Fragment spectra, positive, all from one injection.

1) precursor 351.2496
strong (>30%): 67.054 [C5H7+] 71.086 [C5H11+] 81.070 [C6H9+] 93.070 [C7H9+] 95.085 [C7H11+] 97.102 [C7H13+] 99.044 [C5H7O2+] 99.080 [C6H11O+] 107.085 [C8H11+] 109.101 [C8H13+] 121.101 123.082 125.096 333.205
ID: Composition C21H35O4+; not identified further. (p = 1.00). Elutes at 4.4 min.

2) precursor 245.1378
strong (>30%): 97.101 [C7H13+] 125.096 189.112 [C9H17O4+] 245.138 [C12H21O5+ (precursor)]
medium (5-30%): 55.055 [C4H7+] 57.034 [C3H5O+] 67.054 [C5H7+] 81.070 [C6H9+] 83.085 [C6H11+] 107.085 [C8H11+] 124.087 126.099 171.102 [C9H15O3+] 190.115
ID: Composition C12H21O5+; not identified further. (p = 1.00). Elutes at 4.9 min.

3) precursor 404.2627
strong (>30%): 97.101 [C7H13+] 125.096 189.112 [C9H17O4+] 369.227 [C20H33O6+]
medium (5-30%): 81.070 [C6H9+] 95.085 [C7H11+] 107.085 [C8H11+] 123.080 153.091 [C9H13O2+] 171.101 [C9H15O3+] 201.149 [C11H21O3+] 227.127 [C12H19O4+] 370.230 387.238 [C20H35O7+]
ID: Likely formula C20H34O7 ([M+NH4]+, ion C20H38NO7+). (p = 0.96). Elutes at 4.8 min.

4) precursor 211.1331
strong (>30%): 81.034 [C5H5O+] 81.070 [C6H9+] 83.049 [C5H7O+] 83.086 [C6H11+] 95.049 [C6H7O+] 193.122 [C12H17O2+] 211.133 [C12H19O3+ (precursor)]
medium (5-30%): 79.054 [C6H7+] 91.054 [C7H7+] 93.070 [C7H9+] 119.086 [C9H11+] 147.117 [C11H15+] 157.101 [C12H13+] 175.112 [C12H15O+]
ID: Composition C12H19O3+; not identified further. (p = 1.00). Elutes at 4.0 min.

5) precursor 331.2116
strong (>30%): 97.101 [C7H13+] 125.096 189.112 [C9H17O4+]
medium (5-30%): 55.055 [C4H7+] 81.070 [C6H9+] 83.086 [C6H11+] 95.085 [C7H11+] 107.085 [C8H11+] 123.080 143.107 [C8H15O2+] 171.101 [C9H15O3+] 187.096 [C9H15O4+] 190.115 279.195
ID: Likely formula C17H30O6 ([M+H]+, ion C17H31O6+). (p = 0.95). Elutes at 4.3 min.
Chance of each structure for C17H30O6 [M+H]+: O=C(O)CCCCCCCOC(=O)CCCCCCCC(=O)O (in silico) (0.10); something else (0.90)

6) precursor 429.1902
strong (>30%): 133.065 [C9H9O+]
medium (5-30%): 95.085 [C7H11+] 99.044 [C5H7O2+] 107.086 [C8H11+] 109.101 [C8H13+] 121.101 123.080 125.096 127.112 [C8H15O+] 134.068 155.107 [C9H15O2+] 183.102 [C10H15O3+] 209.117 [C12H17O3+] 377.276
ID: Composition C24H29O7+; not identified further. (p = 0.93). Elutes at 4.0 min.

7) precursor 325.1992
strong (>30%): 99.044 [C5H7O2+] 325.198 [C18H29O5+ (precursor)]
medium (5-30%): 71.049 [C4H7O+] 71.086 [C5H11+] 81.070 [C6H9+] 93.070 [C7H9+] 95.085 [C7H11+] 99.080 [C6H11O+] 107.086 [C8H11+] 109.101 [C8H13+] 121.101 123.080 125.096 307.190 [C18H27O4+]
ID: Composition C18H29O5+; not identified further. (p = 1.00). Elutes at 4.1 min.

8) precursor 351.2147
strong (>30%): 351.214 [C20H31O5+ (precursor)]
weak (<5%): 81.070 [C6H9+] 93.070 [C7H9+] 95.086 [C7H11+] 99.044 [C5H7O2+] 99.080 [C6H11O+] 107.086 [C8H11+] 109.065 [C7H9O+] 109.102 [C8H13+] 121.101 123.080 125.096 133.101 [C10H13+] 333.210
ID: Likely formula C20H30O5 ([M+H]+, ion C20H31O5+). (p = 0.78). Elutes at 4.1 min.

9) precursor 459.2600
strong (>30%): 59.050 [C3H7O+] 81.070 [C6H9+] 93.070 [C7H9+] 95.086 [C7H11+] 97.101 [C7H13+] 99.044 [C5H7O2+] 107.085 [C8H11+] 109.101 [C8H13+] 125.096 133.101 [C10H13+] 151.112 [C10H15O+] 189.115 227.127 [C12H19O4+] 253.143 [C14H21O4+]
ID: Composition C23H39O9+; not identified further. (p = 0.96). Elutes at 4.3 min.

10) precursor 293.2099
strong (>30%): 95.049 [C6H7O+] 95.085 [C7H11+] 151.112 [C10H15O+] 209.117 [C12H17O3+] 293.210 [C18H29O3+ (precursor)]
medium (5-30%): 71.086 [C5H11+] 81.070 [C6H9+] 93.070 [C7H9+] 99.080 [C6H11O+] 107.086 [C8H11+] 121.101 127.112 [C8H15O+] 163.112 [C11H15O+] 275.199 [C18H27O2+]
ID: Composition C18H29O3+; not identified further. (p = 1.00). Elutes at 4.0 min.

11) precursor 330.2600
strong (>30%): 67.054 [C5H7+] 69.070 [C5H9+] 81.070 [C6H9+] 83.086 [C6H11+] 93.070 [C7H9+] 95.085 [C7H11+] 107.085 [C8H11+] 109.101 [C8H13+] 125.096 155.106 [C9H15O2+] 173.117 [C9H17O3+] 268.263 [C17H34NO+] 277.215 [C18H29O2+] 295.231
ID: Composition C18H36NO4+; not identified further. (p = 1.00). Elutes at 4.7 min.

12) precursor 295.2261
strong (>30%): 67.054 [C5H7+] 71.086 [C5H11+] 81.070 [C6H9+] 93.070 [C7H9+] 95.085 [C7H11+] 99.080 [C6H11O+] 107.085 [C8H11+] 109.101 [C8H13+] 121.101 125.096 133.065 [C9H9O+] 151.112 [C10H15O+] 277.215 [C18H29O2+] 295.225 [C18H31O3+ (precursor)]
ID: Composition C18H31O3+; not identified further. (p = 1.00). Elutes at 4.7 min.

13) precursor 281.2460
strong (>30%): 55.055 [C4H7+] 57.070 [C4H9+] 69.070 [C5H9+] 71.086 [C5H11+] 81.070 [C6H9+] 83.086 [C6H11+] 95.085 [C7H11+] 97.101 [C7H13+] 109.101 [C8H13+] 111.117 [C8H15+] 133.101 [C10H13+]
medium (5-30%): 67.054 [C5H7+] 107.085 [C8H11+] 147.117 [C11H15+]
ID: Composition C18H33O2+; not identified further. Likely class: Fatty Acyls. (p = 1.00). Elutes at 4.9 min.

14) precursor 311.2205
strong (>30%): 71.086 [C5H11+] 99.080 [C6H11O+] 109.101 [C8H13+] 125.096 293.210 [C18H29O3+]
medium (5-30%): 67.055 [C5H7+] 81.070 [C6H9+] 83.086 [C6H11+] 95.049 [C6H7O+] 95.085 [C7H11+] 97.101 [C7H13+] 163.112 [C11H15O+] 275.200 [C18H27O2+] 294.214
ID: Composition C18H31O4+; not identified further. (p = 1.00). Elutes at 4.0 min.

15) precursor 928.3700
strong (>30%): 145.028 [C9H5O2+] 177.055 [C10H9O3+]
medium (5-30%): 137.060 [C8H9O2+] 178.058 201.055 [C12H9O3+]
weak (<5%): 81.034 117.033 146.031 151.075 [C9H11O2+] 163.075 189.091 203.107 351.160 355.116
ID: Likely formula C50H54O16 ([M+NH4]+, ion C50H58NO16+). (p = 0.97). Elutes at 4.6 min.

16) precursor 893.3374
strong (>30%): 145.028 [C9H5O2+] 177.055 [C10H9O3+]
medium (5-30%): 137.060 [C8H9O2+] 151.075 [C9H11O2+] 178.058 201.055 [C12H9O3+] 203.107 [C13H15O2+]
weak (<5%): 117.034 146.032 163.075 [C10H11O2+] 175.075 189.091 247.059 355.117
ID: Composition C50H53O15+; not identified further. (p = 0.94). Elutes at 4.6 min.

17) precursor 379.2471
strong (>30%): 209.117 [C12H17O3+]
medium (5-30%): 93.070 [C7H9+] 95.085 [C7H11+] 99.080 [C6H11O+] 107.085 [C8H11+] 121.101 125.060 [C7H9O2+] 125.096 133.101 [C10H13+] 149.096 149.133 [C11H17+] 183.138 [C11H19O2+] 210.121 379.252 [C22H35O5+ (precursor)]
ID: Composition C22H35O5+; not identified further. (p = 1.00). Elutes at 4.3 min.

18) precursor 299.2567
strong (>30%): 55.055 [C4H7+] 57.070 [C4H9+] 67.054 [C5H7+] 69.070 [C5H9+] 71.086 [C5H11+] 81.070 [C6H9+] 83.086 [C6H11+] 85.101 [C6H13+] 95.085 [C7H11+] 97.101 [C7H13+] 109.101 [C8H13+] 121.101
medium (5-30%): 107.085 [C8H11+] 111.117 [C8H15+]
ID: Composition C18H35O3+; not identified further. Likely class: Fatty Acyls. (p = 1.00). Elutes at 5.0 min.

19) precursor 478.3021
strong (>30%): 81.070 [C6H9+] 93.070 [C7H9+] 95.085 [C7H11+] 99.044 [C5H7O2+] 107.085 [C8H11+] 125.096 135.119 189.115 217.146 227.127 [C12H19O4+] 245.138 [C12H21O5+] 255.158 [C14H23O4+] 443.265 [C23H39O8+]
medium (5-30%): 153.091 [C9H13O2+]
ID: Composition C23H44NO9+; not identified further. Likely class: Glycerolipids. (p = 1.00). Elutes at 4.4 min.

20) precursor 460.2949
strong (>30%): 59.050 [C3H7O+] 71.049 [C4H7O+] 81.070 [C6H9+] 83.049 [C5H7O+] 95.085 [C7H11+] 99.044 [C5H7O2+] 107.085 [C8H11+] 109.065 [C7H9O+] 109.101 [C8H13+] 123.080 125.096 163.112 [C11H15O+] 217.146 227.127 [C12H19O4+]
ID: Composition C23H42NO8+; not identified further. (p = 0.98). Elutes at 4.1 min.

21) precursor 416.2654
strong (>30%): 99.044 [C5H7O2+] 101.060 [C5H9O2+] 109.101 [C8H13+] 125.096 133.101 [C10H13+] 175.112 [C12H15O+] 189.112 [C9H17O4+] 193.123 [C12H17O2+] 211.133 [C12H19O3+] 227.127 [C12H19O4+]
medium (5-30%): 85.065 [C5H9O+] 97.101 [C7H13+] 107.085 [C8H11+] 113.060 [C6H9O2+]
ID: Likely formula C21H34O7 ([M+NH4]+, ion C21H38NO7+). (p = 0.97). Elutes at 4.2 min.

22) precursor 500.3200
strong (>30%): 125.096 151.112 [C10H15O+] 153.091 [C9H13O2+] 167.107 [C10H15O2+] 183.102 [C10H15O3+] 195.102 [C11H15O3+] 277.179 [C17H25O3+] 295.189 [C17H27O4+]
medium (5-30%): 95.085 [C7H11+] 107.085 [C8H11+] 133.101 [C10H13+] 149.096 165.091 [C10H13O2+] 213.112 [C11H17O4+]
ID: Likely formula C26H42O8 ([M+NH4]+, ion C26H46NO8+). (p = 0.95). Elutes at 4.7 min.

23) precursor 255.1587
strong (>30%): 195.138 [C12H19O2+]
medium (5-30%): 57.070 [C4H9+] 95.085 [C7H11+] 109.101 [C8H13+] 125.096 137.096 [C9H13O+] 139.075 [C8H11O2+] 149.132 [C11H17+] 151.148 [C11H19+] 167.143 [C11H19O+] 196.141 255.159 [C14H23O4+ (precursor)]
weak (<5%): 135.080 191.143 [C13H19O+]
ID: Composition C14H23O4+; not identified further. (p = 0.99). Elutes at 4.1 min.

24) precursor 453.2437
strong (>30%): 163.112 [C11H15O+] 227.127 [C12H19O4+] 453.244 [C22H38NaO8+ (precursor)]
medium (5-30%): 93.070 [C7H9+] 95.085 [C7H11+] 97.101 [C7H13+] 107.085 [C8H11+] 121.103 125.096 135.117 [C10H15+] 145.101 [C11H13+] 189.115 209.115 [C10H18NaO3+] 265.140 [C13H22NaO4+]
ID: Composition C22H38NaO8+; not identified further. This ion alone may not settle the call. (p = 0.96). Elutes at 4.2 min.

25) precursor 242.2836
strong (>30%): 242.284 [C16H36N+ (precursor)]
medium (5-30%): 57.070 [C4H9+] 59.049 71.086 [C5H11+] 95.085 130.159 [C8H20N+] 161.098
weak (<5%): 71.050 81.070 83.086 [C6H11+] 85.066 99.081 107.087 123.082
ID: Composition C16H36N+; not identified further. (p = 1.00). Elutes at 4.4 min.

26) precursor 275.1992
strong (>30%): 81.070 [C6H9+] 275.200 [C18H27O2+ (precursor)]
medium (5-30%): 67.054 [C5H7+] 93.070 [C7H9+] 95.085 [C7H11+] 105.070 [C8H9+] 107.049 [C7H7O+] 107.085 [C8H11+] 109.101 [C8H13+] 119.086 [C9H11+] 121.101 133.101 [C10H13+] 147.117 [C11H15+] 149.096
ID: Composition C18H27O2+; not identified further. Likely class: Fatty Acyls. (p = 1.00). Elutes at 4.5 min.

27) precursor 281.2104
strong (>30%): 71.086 [C5H11+] 81.070 [C6H9+] 95.085 [C7H11+] 99.080 [C6H11O+] 151.112 [C10H15O+] 263.200 [C17H27O2+] 281.210 [C17H29O3+ (precursor)]
medium (5-30%): 67.054 [C5H7+] 69.070 [C5H9+] 83.086 [C6H11+] 93.070 [C7H9+] 107.086 [C8H11+] 109.101 [C8H13+] 137.096 [C9H13O+]
ID: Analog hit: FA 18:3;O2 | [M+H-H2O]+ | delta -12.0000 | -C. Ion formula C17H29O3+. The formula is firmer than the structure. Elutes at 4.8 min.

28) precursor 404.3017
strong (>30%): 109.101 [C8H13+] 229.143 [C12H21O4+]
medium (5-30%): 67.055 [C5H7+] 81.070 [C6H9+] 93.070 [C7H9+] 95.085 [C7H11+] 107.086 [C8H11+] 119.086 [C9H11+] 155.107 [C9H15O2+] 173.117 [C9H17O3+] 230.146 269.174 277.216 [C18H29O2+] 351.253 [C21H35O4+]
ID: Likely formula C21H38O6 ([M+NH4]+, ion C21H42NO6+). (p = 0.98). Elutes at 4.5 min.

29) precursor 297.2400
strong (>30%): 133.065 [C9H9O+]
medium (5-30%): 67.054 [C5H7+] 69.070 [C5H9+] 71.086 [C5H11+] 81.070 [C6H9+] 83.086 [C6H11+] 93.070 [C7H9+] 95.085 [C7H11+] 99.080 [C6H11O+] 107.085 [C8H11+] 109.101 [C8H13+] 134.068 135.118 279.235
ID: Composition C18H33O3+; not identified further. (p = 1.00). Elutes at 4.7 min.

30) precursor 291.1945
strong (>30%): 81.070 [C6H9+] 95.086 [C7H11+] 107.086 [C8H11+] 119.086 [C9H11+] 135.080 145.101 [C11H13+] 151.112 [C10H15O+] 153.091 [C9H13O2+] 163.112 [C11H15O+] 242.248 273.184 [C18H25O2+] 275.204 291.194 [C18H27O3+ (precursor)]
medium (5-30%): 93.070 [C7H9+]
ID: Composition C18H27O3+; not identified further. (p = 1.00). Elutes at 4.2 min.

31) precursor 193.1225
strong (>30%): 81.034 [C5H5O+] 81.070 [C6H9+] 93.070 [C7H9+] 95.049 [C6H7O+] 105.070 [C8H9+] 107.086 [C8H11+] 107.960 109.959 123.044 [C7H7O2+] 133.065 [C9H9O+] 133.101 [C10H13+] 135.044 [C8H7O2+] 161.060 193.122 [C12H17O2+ (precursor)]
ID: Composition C12H17O2+; not identified further. (p = 1.00). Elutes at 4.0 min.

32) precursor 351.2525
strong (>30%): 67.054 [C5H7+] 71.086 [C5H11+] 79.054 [C6H7+] 81.070 [C6H9+] 93.070 [C7H9+] 95.085 [C7H11+] 99.080 [C6H11O+] 107.085 [C8H11+] 109.101 [C8H13+] 121.101 135.117 [C10H15+] 179.143 [C12H19O+] 261.221 [C18H29O+] 277.215 [C18H29O2+]
ID: Composition C21H35O4+; not identified further. (p = 1.00). Elutes at 5.0 min.

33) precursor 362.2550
strong (>30%): 81.070 [C6H9+] 93.070 [C7H9+] 95.085 [C7H11+] 99.080 [C6H11O+] 107.086 [C8H11+] 109.101 [C8H13+] 121.101 123.080 125.096 155.107 [C9H15O2+] 167.070 [C9H11O3+] 193.122 [C12H17O2+] 209.117 291.194 [C18H27O3+]
ID: Composition C18H36NO6+; not identified further. (p = 1.00). Elutes at 4.0 min.

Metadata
Sample origin: Homo sapiens
Acquired on: Q Exactive
Preparation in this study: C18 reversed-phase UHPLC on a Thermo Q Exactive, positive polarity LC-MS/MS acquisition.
Material: feces
Method: C18 RP-UHPLC, positive mode, Q Exactive
Dataset: ONR HumanStudy
